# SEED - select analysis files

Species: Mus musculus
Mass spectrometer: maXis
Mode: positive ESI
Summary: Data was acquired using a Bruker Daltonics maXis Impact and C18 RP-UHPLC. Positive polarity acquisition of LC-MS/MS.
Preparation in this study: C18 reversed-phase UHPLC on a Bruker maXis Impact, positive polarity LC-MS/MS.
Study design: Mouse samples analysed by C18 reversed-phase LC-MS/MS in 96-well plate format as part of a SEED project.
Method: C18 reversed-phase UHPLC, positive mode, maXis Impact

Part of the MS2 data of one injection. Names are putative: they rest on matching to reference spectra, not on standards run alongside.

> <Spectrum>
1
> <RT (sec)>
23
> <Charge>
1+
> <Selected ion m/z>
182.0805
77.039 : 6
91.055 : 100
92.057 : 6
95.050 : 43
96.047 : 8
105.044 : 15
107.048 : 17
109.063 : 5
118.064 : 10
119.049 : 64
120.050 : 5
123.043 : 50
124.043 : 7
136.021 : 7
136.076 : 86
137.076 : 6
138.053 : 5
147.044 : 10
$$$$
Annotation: Tyrosine, C9H11NO3, [M+H]+, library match (level 2). SMILES NC(Cc1ccc(O)cc1)C(=O)O Regioisomers cannot be ruled out by MS2. (Organic acids and derivatives / Carboxylic acids and derivatives).
Peaks:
  77.039: C6H5+ phenyl
  91.055: C7H7+ benzyl/tropylium
  95.050: C6H7O+ (*c1ccc(O)cc1)
  107.048: C7H7O+ hydroxybenzyl
  119.049: C8H7O+ (CH5NO2 lost)
  123.043: C7H7O2+ (C2H5NO lost)
  136.076: C8H10NO+ tyrosine immonium
  147.044: C9H7O2+ (H2O + NH3 lost)

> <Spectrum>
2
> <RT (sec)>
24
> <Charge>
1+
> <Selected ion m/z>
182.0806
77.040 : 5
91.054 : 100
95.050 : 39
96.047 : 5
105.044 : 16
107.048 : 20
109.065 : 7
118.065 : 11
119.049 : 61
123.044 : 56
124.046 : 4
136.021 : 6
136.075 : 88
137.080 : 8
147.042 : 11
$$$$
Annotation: [M+H]+, C9H11NO3, NC(Cc1ccc(O)cc1)C(=O)O, Tyrosine [level 2]. Class: Organic acids and derivatives > Carboxylic acids and derivatives.
Peaks:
  91.054: C7H7+ benzyl/tropylium
  95.050: C6H7O+ (*c1ccc(O)cc1)
  109.065: C7H9O+ (*Cc1ccc(O)cc1)
  118.065: C8H8N+ (CH2O2 + H2O lost)
  119.049: C8H7O+ (CH5NO2 lost)
  123.044: C7H7O2+ (C2H5NO lost)
  136.075: C8H10NO+ tyrosine immonium

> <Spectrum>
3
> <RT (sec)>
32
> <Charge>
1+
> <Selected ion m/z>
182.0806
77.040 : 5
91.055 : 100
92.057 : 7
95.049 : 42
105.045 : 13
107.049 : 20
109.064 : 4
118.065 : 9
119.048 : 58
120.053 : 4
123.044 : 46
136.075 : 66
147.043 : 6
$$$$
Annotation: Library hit: Tyrosine; C9H11NO3; [M+H]+; C(=O)(O)C(N)Cc1ccc(O)cc1. Class: Organic acids and derivatives > Carboxylic acids and derivatives.
Peaks:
  91.055: C7H7+ benzyl/tropylium
  95.049: C6H7O+ (*c1ccc(O)cc1)
  107.049: C7H7O+ hydroxybenzyl
  109.064: C7H9O+ (*Cc1ccc(O)cc1)
  118.065: C8H8N+ (CH2O2 + H2O lost)
  119.048: C8H7O+ (CH5NO2 lost)
  123.044: C7H7O2+ (C2H5NO lost)
  136.075: C8H10NO+ tyrosine immonium
  147.043: C9H7O2+ (H2O + NH3 lost)

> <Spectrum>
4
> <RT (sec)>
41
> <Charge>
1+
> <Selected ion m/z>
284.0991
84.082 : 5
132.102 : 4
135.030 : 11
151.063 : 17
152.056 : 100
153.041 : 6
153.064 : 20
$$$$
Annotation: C10H14N5O5+; most likely C10H13N5O5 as [M+H]+. No structure assigned. Class: Purine nucleosides.
Peaks:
  135.030: C5H3N4O+
  151.063: C8H9NO2+•
  152.056: C5H6N5O+
  153.041: C5H5N4O2+
Ranked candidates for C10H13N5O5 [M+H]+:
  Guanosine, Nc1nc2c(ncn2C2OC(CO)C(O)C2O)c(=O)[nH]1 0.27
  other 0.73

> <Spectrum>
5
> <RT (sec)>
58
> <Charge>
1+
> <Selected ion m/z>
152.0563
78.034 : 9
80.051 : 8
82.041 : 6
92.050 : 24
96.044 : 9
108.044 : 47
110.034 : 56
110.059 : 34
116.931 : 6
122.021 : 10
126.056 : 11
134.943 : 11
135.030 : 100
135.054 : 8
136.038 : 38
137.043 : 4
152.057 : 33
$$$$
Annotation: Ion formula C5H6N5O+; adduct and structure open.
Peaks:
  82.041: C3H4N3+ (C2H2N2O lost)
  108.044: C4H4N4+•
  110.034: C4H4N3O+ (CH2N2 lost)
  110.059: C4H6N4+•
  135.030: C5H3N4O+ (NH3 lost)
  136.038: C5H4N4O+•
  152.057: C5H6N5O+ (precursor)

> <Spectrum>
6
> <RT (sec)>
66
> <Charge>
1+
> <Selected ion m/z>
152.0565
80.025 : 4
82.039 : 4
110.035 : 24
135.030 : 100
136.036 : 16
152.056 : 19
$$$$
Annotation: Ion formula C5H6N5O+; adduct and structure open.
Peaks:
  80.025: C3H2N3+ (C2H4N2O lost)
  82.039: C3H4N3+ (C2H2N2O lost)
  110.035: C4H4N3O+ (CH2N2 lost)
  135.030: C5H3N4O+ (NH3 lost)
  152.056: C5H6N5O+ (precursor)

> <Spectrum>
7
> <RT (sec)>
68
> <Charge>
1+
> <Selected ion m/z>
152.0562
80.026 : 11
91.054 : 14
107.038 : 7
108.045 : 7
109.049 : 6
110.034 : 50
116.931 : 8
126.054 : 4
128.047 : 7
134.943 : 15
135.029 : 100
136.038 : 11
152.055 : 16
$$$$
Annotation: Ion formula C5H6N5O+; adduct and structure open. Class: Imidazopyrimidines.
Peaks:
  110.034: C4H4N3O+ (CH2N2 lost)
  135.029: C5H3N4O+ (NH3 lost)
  136.038: C5H4N4O+•
  152.055: C5H6N5O+ (precursor)

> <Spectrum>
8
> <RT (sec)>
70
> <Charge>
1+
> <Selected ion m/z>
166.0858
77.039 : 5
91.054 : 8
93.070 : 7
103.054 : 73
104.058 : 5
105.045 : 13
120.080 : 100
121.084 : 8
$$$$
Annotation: [M+H]+, C9H11NO2, NC(Cc1ccccc1)C(=O)O, Phenylalanine [level 2]. Belongs to Organic acids and derivatives > Carboxylic acids and derivatives.
Peaks:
  91.054: C7H7+ benzyl/tropylium
  93.070: C7H9+ (*Cc1ccccc1)
  103.054: C8H7+ (CH5NO2 lost)
  120.080: C8H10N+ phenylalanine immonium

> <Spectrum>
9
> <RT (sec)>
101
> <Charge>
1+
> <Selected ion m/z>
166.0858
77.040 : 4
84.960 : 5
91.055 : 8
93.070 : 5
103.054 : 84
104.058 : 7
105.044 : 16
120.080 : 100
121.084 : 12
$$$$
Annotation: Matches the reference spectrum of Phenylalanine. Formula C9H11NO2, ion [M+H]+, structure NC(Cc1ccccc1)C(=O)O. No standard was run, so an isomer is possible. Class: Organic acids and derivatives / Carboxylic acids and derivatives.
Peaks:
  91.055: C7H7+ benzyl/tropylium
  93.070: C7H9+ (*Cc1ccccc1)
  103.054: C8H7+ (CH5NO2 lost)
  120.080: C8H10N+ phenylalanine immonium

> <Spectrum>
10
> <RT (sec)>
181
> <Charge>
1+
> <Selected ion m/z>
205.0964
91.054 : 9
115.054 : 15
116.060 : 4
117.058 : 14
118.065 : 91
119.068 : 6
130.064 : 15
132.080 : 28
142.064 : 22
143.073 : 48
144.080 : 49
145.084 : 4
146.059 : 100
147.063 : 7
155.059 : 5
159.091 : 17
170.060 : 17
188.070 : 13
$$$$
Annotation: [M+H]+ of Tryptophan (C11H12N2O2); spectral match. NC(Cc1c[nH]c2ccccc12)C(=O)O. Belongs to Organoheterocyclic compounds / Indoles and derivatives.
Peaks:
  91.054: C7H7+
  115.054: C9H7+ (C2H6N2O2 lost)
  117.058: C8H7N+•
  118.065: C8H8N+ (*c1c[nH]c2ccccc12)
  130.064: C9H8N+ indolylmethyl (quinolinium)
  132.080: C9H10N+ (*Cc1c[nH]c2ccccc12)
  142.064: C10H8N+ (CH5NO2 lost)
  143.073: C10H9N+•
  144.080: C10H10N+ (CH3NO2 lost)
  146.059: C9H8NO+ (C2H5NO lost)
  159.091: C10H11N2+ tryptophan immonium
  170.060: C11H8NO+ (H2O + NH3 lost)
  188.070: C11H10NO2+ (NH3 lost)

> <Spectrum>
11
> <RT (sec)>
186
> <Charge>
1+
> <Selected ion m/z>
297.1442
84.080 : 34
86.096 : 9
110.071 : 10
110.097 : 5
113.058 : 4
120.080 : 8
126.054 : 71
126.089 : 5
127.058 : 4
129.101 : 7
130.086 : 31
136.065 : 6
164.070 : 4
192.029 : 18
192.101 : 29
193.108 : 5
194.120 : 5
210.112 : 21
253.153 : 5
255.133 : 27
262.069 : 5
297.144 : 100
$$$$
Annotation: C14H21N2O5+; most likely C14H20N2O5 as [M+H]+. No structure assigned. Class: Carboxylic acids and derivatives.
Peaks:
  84.080: C5H10N+
  86.096: C5H12N+
  110.097: C7H12N+
  120.080: C8H10N+
  126.054: C6H8NO2+
  129.101: C6H13N2O+
  130.086: C6H12NO2+
  164.070: C9H10NO2+
  192.101: C11H14NO2+
  193.108: C8H17O5+
  210.112: C11H16NO3+ (C3H5NO2 lost)
  253.153: C13H21N2O3+ (CO2 lost)
  255.133: C12H19N2O4+ (C2H2O lost)
  297.144: C14H21N2O5+ (precursor)
Ranked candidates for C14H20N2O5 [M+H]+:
  CC(=O)NC(CCCCn1cc(O)c(=O)cc1C)C(=O)O (in silico) 0.09
  CC(=O)NC(CCCCn1ccc(=O)c(O)c1C)C(=O)O (in silico) 0.05
  other 0.86

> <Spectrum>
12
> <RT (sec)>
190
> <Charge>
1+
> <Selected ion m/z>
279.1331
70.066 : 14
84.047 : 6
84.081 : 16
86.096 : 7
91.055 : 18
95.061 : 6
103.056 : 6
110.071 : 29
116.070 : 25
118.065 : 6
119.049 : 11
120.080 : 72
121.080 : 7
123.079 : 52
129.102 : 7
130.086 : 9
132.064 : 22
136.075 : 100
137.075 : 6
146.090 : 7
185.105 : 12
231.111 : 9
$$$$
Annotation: C14H19N2O4+; most likely C14H18N2O4 as [M+H]+. No structure assigned. Class: Carboxylic acids and derivatives.
Peaks:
  84.081: C5H10N+
  86.096: C5H12N+
  95.061: C5H7N2+
  116.070: C5H10NO2+
  118.065: C8H8N+
  119.049: C8H7O+
  120.080: C8H10N+
  129.102: C6H13N2O+
  130.086: C6H12NO2+
  136.075: C8H10NO+
  231.111: C13H15N2O2+ (CH4O2 lost)
Ranked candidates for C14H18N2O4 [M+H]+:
  NC(Cc1ccccc1)C(=O)N1CC(O)CC1C(=O)O 0.08
  prolyltyrosine, O=C(O)C(Cc1ccc(O)cc1)NC(=O)C1CCCN1 0.05
  other 0.87

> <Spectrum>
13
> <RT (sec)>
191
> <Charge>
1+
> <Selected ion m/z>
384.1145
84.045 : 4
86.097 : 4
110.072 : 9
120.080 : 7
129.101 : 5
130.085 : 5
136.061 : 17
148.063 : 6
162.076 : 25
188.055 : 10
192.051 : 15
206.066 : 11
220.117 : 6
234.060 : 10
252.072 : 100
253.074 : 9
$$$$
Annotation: Tentative: S-N6-succinyladenosine (C14H17N5O8, [M+H]+), O=C(O)CC(Nc1ncnc2c1ncn2C1OC(CO)C(O)C1O)C(=O)O, or a close isomer. Belongs to Purine nucleosides.
Peaks:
  136.061: C5H6N5+
  192.051: C7H6N5O2+
  234.060: C8H12NO7+
  252.072: C9H10N5O4+

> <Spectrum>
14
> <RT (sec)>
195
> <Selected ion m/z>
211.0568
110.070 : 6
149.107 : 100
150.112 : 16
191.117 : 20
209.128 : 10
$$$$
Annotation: Not annotated.

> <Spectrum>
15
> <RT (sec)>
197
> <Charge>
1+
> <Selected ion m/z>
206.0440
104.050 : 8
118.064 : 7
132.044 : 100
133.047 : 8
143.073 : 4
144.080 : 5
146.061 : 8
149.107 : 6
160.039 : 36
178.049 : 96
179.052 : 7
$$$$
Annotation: Tentative: xanthurenic acid (C10H7NO4, [M+H]+), O=C(O)c1cc(O)c2cccc(O)c2n1, or a close isomer. Belongs to Organoheterocyclic compounds > Quinolines and derivatives.
Peaks:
  104.050: C7H6N+
  132.044: C8H6NO+ (C2H2O3 lost)
  160.039: C9H6NO2+ (CH2O2 lost)
  178.049: C9H8NO3+ (CO lost)

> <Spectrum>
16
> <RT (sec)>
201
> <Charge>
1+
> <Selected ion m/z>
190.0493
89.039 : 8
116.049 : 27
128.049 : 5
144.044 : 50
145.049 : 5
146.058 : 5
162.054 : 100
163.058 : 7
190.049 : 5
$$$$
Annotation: Tentative: Kynurenic acid (C10H7NO3, [M+H]+), c1cccc2nc(C(=O)O)cc(O)c12, or a close isomer. The isomer 1-oxo-1,2-dihydroisoquinoline-3-carboxylic acid (O=C(O)c1cc2ccccc2c(=O)[nH]1) fits about as well. (Organoheterocyclic compounds > Quinolines and derivatives).
Peaks:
  89.039: C7H5+
  116.049: C8H6N+ (C2H2O3 lost)
  144.044: C9H6NO+ (CH2O2 lost)
  162.054: C9H8NO2+ (CO lost)
  190.049: C10H8NO3+ (precursor)

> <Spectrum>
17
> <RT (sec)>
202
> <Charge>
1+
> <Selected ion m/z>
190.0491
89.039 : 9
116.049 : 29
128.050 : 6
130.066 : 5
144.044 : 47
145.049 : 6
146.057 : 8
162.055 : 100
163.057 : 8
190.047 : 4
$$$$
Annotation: Tentative: Kynurenic acid (C10H7NO3, [M+H]+), O=C(O)c1cc(O)c2ccccc2n1, or a close isomer. Could also be 1-oxo-1,2-dihydroisoquinoline-3-carboxylic acid (O=C(O)c1cc2ccccc2c(=O)[nH]1). Class: Organoheterocyclic compounds > Quinolines and derivatives.
Peaks:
  89.039: C7H5+
  116.049: C8H6N+ (C2H2O3 lost)
  144.044: C9H6NO+ (CH2O2 lost)
  162.055: C9H8NO2+ (CO lost)
  190.047: C10H8NO3+ (precursor)

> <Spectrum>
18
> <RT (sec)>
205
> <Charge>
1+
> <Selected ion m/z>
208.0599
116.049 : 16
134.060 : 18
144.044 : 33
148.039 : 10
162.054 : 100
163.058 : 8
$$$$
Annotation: C10H10NO4+; most likely C10H9NO4 as [M+H]+. No structure assigned. Class: Indoles and derivatives.
Peaks:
  116.049: C8H6N+ (C2H4O4 lost)
  134.060: C8H8NO+ (C2H2O3 lost)
  144.044: C9H6NO+ (CH2O2 + H2O lost)
  148.039: C8H6NO2+ (C2H4O2 lost)
  162.054: C9H8NO2+ (CH2O2 lost)
Ranked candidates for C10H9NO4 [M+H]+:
  2-(7-hydroxy-2-oxo-1,3-dihydroindol-3-yl)acetic acid, O=C(O)CC1C(=O)Nc2c(O)cccc21 0.14
  2-(6-hydroxy-2-oxo-1,3-dihydroindol-3-yl)acetic acid, O=C(O)CC1C(=O)Nc2cc(O)ccc21 0.05
  2-(5-hydroxy-2-oxo-1,3-dihydroindol-3-yl)acetic acid, O=C(O)CC1C(=O)Nc2ccc(O)cc21 (in silico) 0.03
  other 0.78

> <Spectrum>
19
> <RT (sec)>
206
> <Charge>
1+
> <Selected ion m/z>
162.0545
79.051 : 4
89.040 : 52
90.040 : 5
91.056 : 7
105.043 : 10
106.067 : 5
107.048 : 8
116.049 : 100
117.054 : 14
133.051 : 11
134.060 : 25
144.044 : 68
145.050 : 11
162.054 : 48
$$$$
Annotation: Ion formula C9H8NO2+; adduct and structure open. Class: Quinolines and derivatives. Possibly formed in the source.
Peaks:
  107.048: C7H7O+ (C2HNO lost)
  116.049: C8H6N+ (CH2O2 lost)
  134.060: C8H8NO+ (CO lost)
  144.044: C9H6NO+ (H2O lost)
  162.054: C9H8NO2+ (precursor)

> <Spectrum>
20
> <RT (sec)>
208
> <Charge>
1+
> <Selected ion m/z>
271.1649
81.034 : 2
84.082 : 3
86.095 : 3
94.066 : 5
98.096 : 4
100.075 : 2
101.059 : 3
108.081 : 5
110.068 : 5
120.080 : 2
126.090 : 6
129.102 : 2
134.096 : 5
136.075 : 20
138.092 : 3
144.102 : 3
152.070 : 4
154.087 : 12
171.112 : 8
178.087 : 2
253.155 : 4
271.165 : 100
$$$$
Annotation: C13H23N2O4+; most likely C13H22N2O4 as [M+H]+. No structure assigned.
Peaks:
  86.095: C5H12N+
  94.066: C6H8N+
  98.096: C6H12N+
  100.075: C5H10NO+
  101.059: C5H9O2+
  108.081: C7H10N+
  120.080: C8H10N+
  129.102: C6H13N2O+
  134.096: C9H12N+
  136.075: C8H10NO+
  138.092: C8H12NO+
  144.102: C7H14NO2+
  152.070: C8H10NO2+
  154.087: C8H12NO2+
  171.112: C8H15N2O2+
  178.087: C10H12NO2+ (C3H11NO2 lost)
  253.155: C13H21N2O3+ (H2O lost)
  271.165: C13H23N2O4+ (precursor)
Ranked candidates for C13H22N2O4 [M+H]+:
  O=C(O)CCCCN=CCC=NCCCCC(=O)O (in silico) 0.10
  other 0.90

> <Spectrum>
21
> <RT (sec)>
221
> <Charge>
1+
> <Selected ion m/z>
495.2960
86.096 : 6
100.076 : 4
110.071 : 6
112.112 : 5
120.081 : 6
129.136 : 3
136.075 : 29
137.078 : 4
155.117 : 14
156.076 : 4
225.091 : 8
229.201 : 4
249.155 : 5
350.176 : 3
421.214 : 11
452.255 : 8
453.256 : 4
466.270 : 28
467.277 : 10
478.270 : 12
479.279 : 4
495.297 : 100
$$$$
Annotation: C28H39N4O4+; most likely C28H38N4O4 as [M+H]+. No structure assigned.
Peaks:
  86.096: C5H12N+
  100.076: C5H10NO+
  110.071: C5H8N3+
  112.112: C7H14N+
  120.081: C8H10N+
  136.075: C8H10NO+
  155.117: C8H15N2O+
  156.076: C6H10N3O2+
  225.091: C15H13O2+
  229.201: C11H25N4O+
  249.155: C9H21N4O4+
  350.176: C22H24NO3+
  421.214: C25H29N2O4+ (C3H10N2 lost)
  452.255: C26H34N3O4+ (C2H5N lost)
  466.270: C27H36N3O4+ (CH3N lost)
  467.277: C27H37N3O4+•
  478.270: C28H36N3O4+ (NH3 lost)
  479.279: C28H37N3O4+•
  495.297: C28H39N4O4+ (precursor)
Ranked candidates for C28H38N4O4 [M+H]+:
  O=C1CC2NCCCNCCCCN(CCCN1)C(=O)CCc1ccc(O)c(c1)Oc1ccc2cc1 (in silico) 0.14
  O=C1CC2NCCCNCCCCN(CCCN1)C(=O)C(Cc1ccc(O)cc1)c1cc2ccc1O (in silico) 0.03
  other 0.83

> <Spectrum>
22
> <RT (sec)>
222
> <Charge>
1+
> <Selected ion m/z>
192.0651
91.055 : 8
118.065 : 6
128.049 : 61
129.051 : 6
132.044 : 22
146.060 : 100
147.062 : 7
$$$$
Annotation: [M+H]+, C10H9NO3, O=C(O)CC1C(O)=Nc2ccccc21, (2-oxo-2,3-dihydro-1H-indol-3-yl)acetic acid [level 2] Could also be 2-oxo-1,2,3,4-tetrahydroquinoline-4-carboxylic acid (O=C1CC(C(=O)O)c2ccccc2N1). Belongs to Organoheterocyclic compounds > Indoles and derivatives.
Peaks:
  91.055: C7H7+
  118.065: C8H8N+ (C2H2O3 lost)
  128.049: C9H6N+ (CH2O2 + H2O lost)
  132.044: C8H6NO+ (C2H4O2 lost)
  146.060: C9H8NO+ (CH2O2 lost)

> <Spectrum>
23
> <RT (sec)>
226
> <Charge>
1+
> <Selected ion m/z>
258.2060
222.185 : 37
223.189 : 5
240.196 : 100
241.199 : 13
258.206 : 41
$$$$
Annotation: C14H28NO3+; most likely C14H27NO3 as [M+H]+. No structure assigned.
Peaks:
  222.185: C14H24NO+ (2 H2O lost)
  240.196: C14H26NO2+ (H2O lost)
  258.206: C14H28NO3+ (precursor)
Ranked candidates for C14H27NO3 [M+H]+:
  CC1NC(CCCCCCCC(=O)O)CCC1O 0.21
  other 0.79

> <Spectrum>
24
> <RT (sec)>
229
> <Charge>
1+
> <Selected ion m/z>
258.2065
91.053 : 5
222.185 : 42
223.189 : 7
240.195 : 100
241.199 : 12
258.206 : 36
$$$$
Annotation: C14H28NO3+; most likely C14H27NO3 as [M+H]+. No structure assigned.
Peaks:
  91.053: C7H7+
  222.185: C14H24NO+ (2 H2O lost)
  240.195: C14H26NO2+ (H2O lost)
  258.206: C14H28NO3+ (precursor)
Ranked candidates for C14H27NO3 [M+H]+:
  CC1NC(CCCCCCCC(=O)O)CCC1O 0.12
  other 0.88

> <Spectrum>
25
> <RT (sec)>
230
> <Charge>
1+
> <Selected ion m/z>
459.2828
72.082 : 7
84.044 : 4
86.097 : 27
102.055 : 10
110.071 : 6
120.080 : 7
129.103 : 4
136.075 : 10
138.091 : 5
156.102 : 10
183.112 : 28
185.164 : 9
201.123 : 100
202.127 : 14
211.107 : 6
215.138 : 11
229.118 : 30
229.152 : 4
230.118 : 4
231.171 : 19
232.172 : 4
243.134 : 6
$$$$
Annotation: Ion formula C21H39N4O7+; adduct and structure open.
Peaks:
  84.044: C4H6NO+
  86.097: C5H12N+
  102.055: C4H8NO2+
  110.071: C5H8N3+
  120.080: C8H10N+
  129.103: C6H13N2O+
  136.075: C8H10NO+
  138.091: C8H12NO+
  156.102: C8H14NO2+
  183.112: C9H15N2O2+
  185.164: C10H21N2O+
  201.123: C9H17N2O3+
  211.107: C10H15N2O3+
  215.138: C10H19N2O3+
  229.118: C10H17N2O4+
  231.171: C11H23N2O3+
  243.134: C11H19N2O4+
